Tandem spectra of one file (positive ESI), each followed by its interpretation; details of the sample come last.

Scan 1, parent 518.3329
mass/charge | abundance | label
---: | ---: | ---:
55.0551 | 46 | C4H7+
67.0551 | 100 | C5H7+
69.0708 | 11 | C5H9+
72.0815 | 13 | 
79.0549 | 25 | C6H7+
81.0342 | 36 | C5H5O+
81.0706 | 37 | C6H9+
83.0499 | 15 | C5H7O+
83.0862 | 29 | C6H11+
85.0290 | 13 | C4H5O2+
91.0548 | 25 | C7H7+
93.0705 | 21 | C7H9+
95.0498 | 16 | C6H7O+
95.0861 | 15 | C7H11+
97.1017 | 27 | C7H13+
105.0703 | 15 | C8H9+
107.0860 | 15 | C8H11+
109.1016 | 79 | C8H13+
111.0811 | 11 | C7H11O+
119.0860 | 17 | C9H11+
125.0964 | 27 | C8H13O+
131.0858 | 13 | C10H11+
133.1011 | 14 | C10H13+
155.1068 | 22 | C9H15O2+
163.1119 | 11 | C11H15O+
173.1174 | 67 | C9H17O3+
193.1225 | 50 | C12H17O2+
211.1332 | 30 | C12H19O3+
What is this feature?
C26H48NO9+; most likely C26H44O9 as [M+NH4]+. No structure assigned. Collision energy 27.5.

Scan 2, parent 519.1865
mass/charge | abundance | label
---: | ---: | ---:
55.0188 | 2 | 
69.0342 | 2 | 
85.0291 | 5 | C4H5O2+
122.0367 | 3 | 
131.0495 | 3 | 
137.0599 | 27 | C8H9O2+
153.0184 | 4 | C7H5O4+
161.0599 | 4 | C10H9O2+
163.0759 | 3 | 
165.0548 | 3 | 
191.0704 | 4 | C11H11O3+
217.0860 | 4 | 
218.0727 | 3 | 
219.0803 | 4 | 
247.0757 | 5 | C17H11O2+
261.0910 | 4 | C18H13O2+
271.0603 | 100 | C15H11O5+
275.0710 | 3 | 
277.0861 | 5 | C18H13O3+
279.1017 | 3 | 
289.0861 | 7 | 
307.0967 | 14 | C19H15O4+
309.1119 | 5 | 
321.1122 | 16 | C20H17O4+ loss of C6H14O7
323.1280 | 5 | C20H19O4+ loss of C6H12O7
327.1229 | 14 | C19H19O5+ loss of C7H12O6
339.1229 | 15 | C20H19O5+ loss of C6H12O6
357.1335 | 10 | C20H21O6+ loss of C6H10O5
What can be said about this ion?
C26H31O11+; most likely C26H30O11 as [M+H]+. No structure assigned. Collision energy 27.5.

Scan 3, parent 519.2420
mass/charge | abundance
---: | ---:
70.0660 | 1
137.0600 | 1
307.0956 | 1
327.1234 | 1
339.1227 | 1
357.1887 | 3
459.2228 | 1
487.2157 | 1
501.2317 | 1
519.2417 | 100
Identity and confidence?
Unassigned. Collision energy 27.5.

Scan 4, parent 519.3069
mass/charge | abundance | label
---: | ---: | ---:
56.9657 | 5 | 
60.0453 | 4 | C2H6NO+
89.0392 | 7 | C7H5+
98.9759 | 9 | 
110.0970 | 4 | C7H12N+
112.9913 | 5 | 
117.0339 | 23 | C8H5O+
131.0018 | 5 | 
137.0599 | 47 | C8H9O2+
145.0286 | 67 | C9H5O2+
149.0124 | 4 | 
149.0599 | 7 | C9H9O2+
151.0393 | 7 | C8H7O3+
177.0548 | 71 | C10H9O3+
236.2014 | 6 | C15H26NO+
239.0955 | 6 | 
247.2171 | 4 | C16H27N2+
257.1059 | 4 | 
259.2178 | 5 | C17H27N2+
277.2280 | 5 | C17H29N2O+
283.0852 | 9 | C16H13NO4+•
289.2281 | 6 | C18H29N2O+
301.0962 | 5 | 
325.2487 | 18 | C18H33N2O3+ loss of C10H10O4
343.2596 | 53 | C18H35N2O4+ loss of C10H8O3
357.1329 | 5 | 
501.3000 | 14 | 
519.3073 | 100 | C28H43N2O7+ precursor
What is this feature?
Ion formula probably C28H43N2O7+. Collision energy 27.5.

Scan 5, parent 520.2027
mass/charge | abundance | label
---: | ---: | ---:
53.0392 | 7 | C4H5+
55.0185 | 7 | C3H3O+
57.0344 | 16 | C3H5O+
60.0450 | 8 | 
69.0343 | 80 | C4H5O+
70.0272 | 8 | 
73.0289 | 7 | C3H5O2+
81.0342 | 27 | C5H5O+
83.0495 | 8 | C5H7O+
85.0291 | 100 | C4H5O2+
87.0084 | 46 | C3H3O3+
87.0447 | 22 | C4H7O2+
97.0290 | 77 | C5H5O2+
99.0446 | 17 | C5H7O2+
105.0187 | 82 | C3H5O4+
105.0700 | 10 | C8H9+
109.0288 | 36 | C6H5O2+
115.0393 | 39 | C5H7O3+
127.0392 | 83 | C6H7O3+
133.0497 | 20 | C5H9O4+
145.0496 | 35 | C6H9O4+
150.0763 | 26 | C5H12NO4+
159.0292 | 12 | C6H7O5+
231.0502 | 48 | C9H11O7+
241.0695 | 8 | 
249.0610 | 17 | C9H13O8+
327.0707 | 11 | 
345.0820 | 20 | C14H17O10+ loss of C8H17NO3
Which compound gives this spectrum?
The ion is C22H34NO13+. Class: Organooxygen compounds. Collision energy 27.5.

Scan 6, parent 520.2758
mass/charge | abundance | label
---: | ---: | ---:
55.0551 | 12 | C4H7+
67.0551 | 17 | C5H7+
69.0707 | 30 | C5H9+
79.0549 | 23 | C6H7+
81.0706 | 47 | C6H9+
85.0291 | 14 | C4H5O2+
85.0654 | 15 | C5H9O+
91.0548 | 27 | C7H7+
93.0705 | 79 | C7H9+
95.0497 | 18 | C6H7O+
95.0861 | 43 | C7H11+
105.0703 | 64 | C8H9+
107.0860 | 100 | C8H11+
109.1016 | 25 | C8H13+
117.0702 | 14 | C9H9+
119.0859 | 49 | C9H11+
121.1014 | 83 | C9H13+
123.1171 | 14 | C9H15+
131.0858 | 20 | C10H11+
133.1013 | 32 | C10H13+
135.1169 | 23 | C10H15+
145.1013 | 58 | C11H13+
149.1326 | 33 | C11H17+
159.1170 | 80 | C12H15+
161.1325 | 14 | C12H17+
201.1639 | 43 | C15H21+
219.1743 | 24 | C15H23O+
272.0635 | 17 | 
Best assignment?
C24H42NO11+; most likely C24H38O11 as [M+NH4]+. No structure assigned. Collision energy 27.5.

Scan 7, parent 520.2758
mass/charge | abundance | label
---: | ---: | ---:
55.0551 | 33 | C4H7+
67.0552 | 32 | C5H7+
69.0344 | 26 | C4H5O+
69.0708 | 46 | C5H9+
79.0549 | 25 | C6H7+
81.0342 | 26 | C5H5O+
81.0706 | 64 | C6H9+
85.0291 | 60 | C4H5O2+
91.0549 | 44 | C7H7+
93.0705 | 99 | C7H9+
95.0861 | 57 | C7H11+
97.0288 | 24 | C5H5O2+
105.0704 | 76 | C8H9+
107.0860 | 75 | C8H11+
109.0653 | 75 | C7H9O+
109.1017 | 35 | C8H13+
119.0860 | 56 | C9H11+
121.1013 | 50 | C9H13+
127.0391 | 35 | C6H7O3+
133.1013 | 38 | C10H13+
135.1171 | 100 | C10H15+
145.1014 | 47 | C11H13+
147.0442 | 27 | C9H7O2+
159.1171 | 41 | C12H15+
161.1330 | 28 | C12H17+
175.1480 | 28 | C13H19+
201.1640 | 64 | C15H21+
219.1744 | 84 | C15H23O+
Best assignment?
C24H42NO11+; most likely C24H38O11 as [M+NH4]+. No structure assigned. Collision energy 27.5.

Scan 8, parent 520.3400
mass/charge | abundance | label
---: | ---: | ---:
60.0817 | 16 | C3H10N+
67.0551 | 3 | 
71.0737 | 7 | 
81.0706 | 3 | 
86.0971 | 50 | C5H12N+
95.0862 | 2 | 
98.9847 | 4 | H4O4P+
104.1075 | 92 | C5H14NO+
125.0001 | 27 | C2H6O4P+
184.0734 | 100 | C5H15NO4P+
502.3293 | 8 | C26H49NO6P+ loss of H2O
520.3399 | 33 | C26H51NO7P+ precursor
Annotation?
LPC 18:2, C26H50NO7P, [M+H]+; lysophosphatidylcholine by its class-specific fragments. The chain is known only by its carbons and double bonds. Collision energy 27.5.

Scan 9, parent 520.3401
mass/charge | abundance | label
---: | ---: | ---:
60.0816 | 6 | C3H10N+
71.0737 | 3 | 
86.0971 | 29 | C5H12N+
98.9847 | 3 | 
104.1074 | 3 | 
125.0000 | 21 | C2H6O4P+
184.0734 | 100 | C5H15NO4P+
520.3398 | 3 | C26H51NO7P+ precursor
What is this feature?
Lipid: LPC 18:2 (C26H50NO7P, [M+H]+). The chain is known only by its carbons and double bonds. Collision energy 27.5.

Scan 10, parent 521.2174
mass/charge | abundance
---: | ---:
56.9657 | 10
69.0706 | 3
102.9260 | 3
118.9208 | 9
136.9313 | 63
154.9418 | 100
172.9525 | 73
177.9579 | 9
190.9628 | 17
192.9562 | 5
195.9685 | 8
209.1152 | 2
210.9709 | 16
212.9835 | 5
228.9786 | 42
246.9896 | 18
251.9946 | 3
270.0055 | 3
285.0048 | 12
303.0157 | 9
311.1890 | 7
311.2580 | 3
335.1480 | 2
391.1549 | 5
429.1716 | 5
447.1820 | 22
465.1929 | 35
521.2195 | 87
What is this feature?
Not annotated. Collision energy 27.5.

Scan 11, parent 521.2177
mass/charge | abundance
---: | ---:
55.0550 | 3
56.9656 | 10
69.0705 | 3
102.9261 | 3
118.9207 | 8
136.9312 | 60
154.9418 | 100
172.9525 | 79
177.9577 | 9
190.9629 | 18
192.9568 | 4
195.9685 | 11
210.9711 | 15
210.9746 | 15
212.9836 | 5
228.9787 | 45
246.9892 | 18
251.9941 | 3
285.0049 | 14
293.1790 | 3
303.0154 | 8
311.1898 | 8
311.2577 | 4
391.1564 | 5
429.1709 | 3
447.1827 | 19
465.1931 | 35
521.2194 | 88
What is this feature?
No annotation. Collision energy 27.5.

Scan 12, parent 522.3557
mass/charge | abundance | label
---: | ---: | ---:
55.0551 | 2 | 
60.0816 | 18 | C3H10N+
69.0706 | 3 | 
71.0737 | 7 | 
74.0971 | 2 | 
86.0971 | 52 | C5H12N+
98.9846 | 3 | 
104.1074 | 100 | C5H14NO+
125.0001 | 30 | C2H6O4P+
136.9311 | 6 | 
154.9417 | 10 | 
172.9524 | 10 | 
184.0734 | 100 | C5H15NO4P+
190.9632 | 3 | 
210.9660 | 2 | 
228.9787 | 5 | 
246.9899 | 2 | 
448.1851 | 3 | 
466.1956 | 2 | 
504.3444 | 8 | 
522.3552 | 38 | C26H53NO7P+ precursor
Annotation?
LPC 18:1, C26H52NO7P, [M+H]+; lysophosphatidylcholine by its class-specific fragments. Collision energy 27.5.

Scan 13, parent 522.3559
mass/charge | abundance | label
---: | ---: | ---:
60.0817 | 6 | C3H10N+
71.0737 | 3 | 
86.0971 | 30 | C5H12N+
98.9847 | 3 | 
104.1075 | 3 | 
125.0001 | 20 | C2H6O4P+
154.9417 | 2 | 
184.0735 | 100 | C5H15NO4P+
522.3547 | 3 | C26H53NO7P+ precursor
Annotation?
[M+H]+ of LPC 18:1, C26H52NO7P (rule-based lipid annotation). The chain is known only by its carbons and double bonds. Collision energy 27.5.

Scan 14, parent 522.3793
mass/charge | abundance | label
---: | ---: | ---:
55.0552 | 27 | C4H7+
67.0551 | 59 | C5H7+
69.0707 | 29 | C5H9+
79.0550 | 38 | C6H7+
81.0707 | 54 | C6H9+
83.0498 | 8 | C5H7O+
83.0863 | 18 | C6H11+
91.0548 | 38 | C7H7+
93.0706 | 40 | C7H9+
95.0498 | 10 | C6H7O+
95.0862 | 22 | C7H11+
97.0651 | 9 | C6H9O+
105.0704 | 49 | C8H9+
107.0860 | 35 | C8H11+
109.1016 | 36 | C8H13+
111.0807 | 13 | C7H11O+
117.0702 | 9 | C9H9+
119.0856 | 12 | C9H11+
121.1015 | 10 | C9H13+
123.1172 | 9 | C9H15+
131.0858 | 10 | C10H11+
133.1015 | 67 | C10H13+
145.1013 | 9 | C11H13+
151.1122 | 28 | C10H15O+
345.2411 | 8 | 
469.3314 | 11 | C30H45O4+ loss of 2 H2O + NH3
487.3425 | 100 | C30H47O5+ loss of H2O + NH3
522.3859 | 13 | C30H52NO6+ precursor
Annotation?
C30H52NO6+; most likely C30H48O6 as [M+NH4]+. No structure assigned. Collision energy 27.5.

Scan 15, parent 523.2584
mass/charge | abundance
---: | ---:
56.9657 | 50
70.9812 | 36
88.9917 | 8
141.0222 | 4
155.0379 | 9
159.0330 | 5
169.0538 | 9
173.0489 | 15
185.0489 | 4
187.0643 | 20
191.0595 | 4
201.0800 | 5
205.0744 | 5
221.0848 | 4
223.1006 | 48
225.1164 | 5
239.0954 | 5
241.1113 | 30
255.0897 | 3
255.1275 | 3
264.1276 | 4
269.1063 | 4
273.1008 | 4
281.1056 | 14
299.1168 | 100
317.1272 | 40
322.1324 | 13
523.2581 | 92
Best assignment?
No confident match or formula. Collision energy 27.5.

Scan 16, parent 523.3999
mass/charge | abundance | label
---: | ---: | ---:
55.0551 | 15 | C4H7+
57.0344 | 21 | C3H5O+
57.0708 | 46 | C4H9+
67.0551 | 25 | C5H7+
69.0707 | 12 | C5H9+
71.0863 | 33 | C5H11+
79.0549 | 15 | C6H7+
81.0342 | 88 | C5H5O+
81.0707 | 29 | C6H9+
83.0862 | 28 | C6H11+
85.1019 | 14 | C6H13+
91.0548 | 20 | C7H7+
93.0704 | 11 | C7H9+
95.0498 | 30 | C6H7O+
95.0862 | 29 | C7H11+
105.0703 | 15 | C8H9+
107.0861 | 7 | C8H11+
109.1016 | 16 | C8H13+
119.0858 | 12 | C9H11+
129.0702 | 9 | C10H9+
131.0861 | 9 | C10H11+
175.1119 | 13 | C12H15O+
193.1228 | 33 | C12H17O2+
225.0890 | 12 | 
267.1594 | 100 | C15H23O4+
313.2740 | 82 | C19H37O3+
505.3900 | 58 | C31H53O5+ loss of H2O
523.3978 | 8 | C31H55O6+ precursor
Which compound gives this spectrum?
C31H55O6+; most likely C31H54O6 as [M+H]+. No structure assigned. Collision energy 27.5.

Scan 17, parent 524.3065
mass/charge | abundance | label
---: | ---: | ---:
55.0551 | 3 | 
57.0344 | 4 | C3H5O+
60.0453 | 15 | C2H6NO+
67.0551 | 5 | C5H7+
69.0343 | 9 | C4H5O+
71.0500 | 3 | 
79.0550 | 4 | 
80.0502 | 11 | C5H6N+
81.0706 | 6 | C6H9+
82.0659 | 6 | C5H8N+
85.0291 | 7 | C4H5O2+
93.0705 | 4 | 
94.0658 | 14 | C6H8N+
95.0863 | 5 | C7H11+
97.0290 | 22 | C5H5O2+
97.0654 | 3 | 
236.2012 | 9 | C15H26NO+
244.2066 | 3 | 
254.2112 | 10 | 
262.2168 | 4 | 
274.2166 | 12 | C18H28NO+
292.2274 | 11 | 
310.2379 | 7 | C18H32NO3+
328.2483 | 53 | C18H34NO4+ loss of C6H12O7
346.2589 | 46 | C18H36NO5+ loss of C6H10O6
374.2548 | 3 | 
506.2965 | 100 | C24H44NO10+ loss of H2O
524.3068 | 77 | C24H46NO11+ precursor
What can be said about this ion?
C24H46NO11+; most likely C24H45NO11 as [M+H]+. No structure assigned. Collision energy 27.5.

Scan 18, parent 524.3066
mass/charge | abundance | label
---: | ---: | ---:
60.0453 | 21 | C2H6NO+
69.0344 | 10 | C4H5O+
71.0501 | 6 | C4H7O+
80.0502 | 6 | C5H6N+
81.0342 | 4 | C5H5O+
81.0708 | 5 | C6H9+
85.0291 | 17 | C4H5O2+
90.0557 | 4 | C3H8NO2+
95.0860 | 4 | C7H11+
97.0292 | 6 | C5H5O2+
97.0652 | 7 | C6H9O+
132.0658 | 27 | C5H10NO3+
211.1698 | 4 | C13H23O2+
224.2015 | 4 | C14H26NO+
248.2021 | 4 | C16H26NO+
252.1963 | 4 | C15H26NO2+
260.2012 | 17 | C17H26NO+
262.2163 | 5 | 
266.2107 | 10 | 
272.2006 | 9 | 
278.2116 | 4 | C17H28NO2+
290.2115 | 22 | 
308.2223 | 11 | 
326.2328 | 22 | C18H32NO4+ loss of C6H14O7
344.2434 | 31 | C18H34NO5+ loss of C6H12O6
362.2538 | 45 | C18H36NO6+ loss of C6H10O5
506.2935 | 8 | 
524.3069 | 100 | C24H46NO11+ precursor
Annotation?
C24H46NO11+; most likely C24H45NO11 as [M+H]+. No structure assigned. Class: Fatty Acyls. Collision energy 27.5.

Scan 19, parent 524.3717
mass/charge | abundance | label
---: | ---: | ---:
57.0708 | 4 | 
60.0816 | 17 | C3H10N+
71.0737 | 6 | 
86.0971 | 50 | C5H12N+
98.9847 | 4 | H4O4P+
104.1075 | 100 | C5H14NO+
125.0001 | 27 | C2H6O4P+
184.0735 | 99 | C5H15NO4P+
506.3612 | 10 | C26H53NO6P+ loss of H2O
524.3705 | 40 | C26H55NO7P+ precursor
Identity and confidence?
Level 3: LPC 18:0 | C26H54NO7P | [M+H]+. Collision energy 27.5.

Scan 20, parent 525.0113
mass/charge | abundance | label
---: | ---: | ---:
56.9656 | 5 | 
98.9759 | 87 | 
116.9863 | 41 | 
134.9967 | 11 | 
234.9997 | 4 | 
240.9870 | 10 | 
258.9983 | 97 | 
274.9770 | 6 | 
277.0087 | 79 | 
283.0000 | 26 | 
298.9780 | 8 | 
301.0109 | 23 | 
316.9899 | 9 | 
317.9904 | 4 | 
359.0007 | 11 | 
364.9894 | 3 | 
382.9998 | 30 | C14H6ClF2N4O5+ loss of C3H2N4O3
401.0109 | 100 | 
419.0224 | 9 | C15H6ClF2N8O3+ loss of C2H2O5
424.0276 | 4 | 
425.0127 | 4 | 
440.9950 | 3 | 
441.9914 | 4 | 
443.0256 | 5 | C16H8ClN8O6+ loss of CF2O2
459.0021 | 3 | 
459.9992 | 4 | 
507.0014 | 7 | C17H6ClF2N8O7+ loss of H2O
525.0129 | 71 | C17H8ClF2N8O8+ precursor
What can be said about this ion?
Best formula C17H7ClF2N8O8 as [M+H]+; not identified further. Collision energy 27.5.

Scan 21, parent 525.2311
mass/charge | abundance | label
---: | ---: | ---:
67.0550 | 3 | 
69.0707 | 3 | 
79.0548 | 3 | 
81.0706 | 9 | C6H9+
93.0704 | 4 | C7H9+
95.0861 | 8 | C7H11+
107.0860 | 4 | 
109.1017 | 6 | C8H13+
121.1018 | 3 | 
123.1171 | 5 | C9H15+
137.1321 | 2 | 
149.1326 | 3 | 
163.1477 | 2 | 
203.0527 | 3 | 
245.0634 | 9 | C8H14NaO7+
259.1676 | 3 | 
277.1771 | 2 | 
287.0373 | 10 | C9H12NaO9+
289.0530 | 100 | C9H14NaO9+
291.2675 | 3 | 
481.2415 | 15 | C23H38NaO9+ loss of CO2
525.2309 | 83 | C24H38NaO11+ precursor
What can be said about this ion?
C24H38NaO11+; most likely C24H38O11 as [M+Na]+. No structure assigned. Collision energy 27.5.

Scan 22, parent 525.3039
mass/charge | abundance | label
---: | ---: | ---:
55.0551 | 2 | C4H7+
67.0550 | 2 | C5H7+
69.0342 | 1 | C4H5O+
69.0706 | 2 | C5H9+
79.0550 | 2 | C6H7+
81.0343 | 2 | C5H5O+
81.0707 | 3 | C6H9+
85.0292 | 1 | C4H5O2+
91.0548 | 3 | C7H7+
93.0704 | 3 | C7H9+
95.0861 | 2 | C7H11+
97.0653 | 2 | C6H9O+
98.9759 | 2 | 
105.0703 | 2 | C8H9+
107.0861 | 2 | C8H11+
109.1018 | 2 | C8H13+
119.0859 | 2 | C9H11+
131.0856 | 2 | C10H11+
135.0808 | 2 | C9H11O+
147.0443 | 2 | C9H7O2+
203.0528 | 27 | C6H12NaO6+
275.1986 | 6 | C16H28NaO2+
289.1802 | 2 | 
345.2052 | 2 | C19H30NaO4+ loss of C7H16O5
345.2409 | 13 | C20H34NaO3+ loss of C6H12O6
363.2173 | 2 | 
481.2375 | 2 | 
525.3038 | 100 | C26H46NaO9+ precursor
Which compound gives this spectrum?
C26H46NaO9+; most likely C26H46O9 as [M+Na]+. No structure assigned. Class: Prenol lipids. Collision energy 27.5.

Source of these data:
Study organism: Broussonetia papyrifera
Mass spectrometer: Q Exactive
Study: Reference metabolome of Broussonetia papyrifera, several tissues, redundant spectra removed
